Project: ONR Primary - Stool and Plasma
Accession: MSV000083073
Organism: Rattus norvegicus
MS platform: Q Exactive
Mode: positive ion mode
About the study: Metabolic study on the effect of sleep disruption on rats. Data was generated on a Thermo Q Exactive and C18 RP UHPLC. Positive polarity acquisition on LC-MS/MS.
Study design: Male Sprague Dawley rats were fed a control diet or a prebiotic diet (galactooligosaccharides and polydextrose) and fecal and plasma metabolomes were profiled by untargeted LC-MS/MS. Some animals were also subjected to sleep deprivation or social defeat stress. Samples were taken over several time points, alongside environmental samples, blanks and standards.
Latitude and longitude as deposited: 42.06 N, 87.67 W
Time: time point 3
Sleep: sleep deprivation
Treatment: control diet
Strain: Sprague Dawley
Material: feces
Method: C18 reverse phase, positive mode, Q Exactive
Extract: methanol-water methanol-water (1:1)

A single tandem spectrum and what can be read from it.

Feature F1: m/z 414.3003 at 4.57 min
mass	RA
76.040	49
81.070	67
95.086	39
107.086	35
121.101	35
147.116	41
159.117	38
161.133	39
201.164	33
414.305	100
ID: Putatively Glycoursodeoxycholic acid (C26H43NO5, [M+H-2H2O]+): CC(CCC(=O)NCC(=O)O)C1CCC2C3C(O)CC4CC(O)CCC4(C)C3CCC12C Alternative with the same formula: glycodeoxycholic acid (CC(CCC(=O)NCC(=O)O)C1CCC2C3CCC4CC(O)CCC4(C)C3CC(O)C12C). Class: Lipids and lipid-like molecules > Steroids and steroid derivatives.
Peak formulas, by exact mass: 414.305: C26H40NO3+ precursor | 201.164: C15H21+ | 161.133: C12H17+ | 159.117: C12H15+ | 147.116: C11H15+ | 121.101: C9H13+ | 107.086: C8H11+ | 95.086: C7H11+ | 81.070: C6H9+ | 76.040: C2H6NO2+
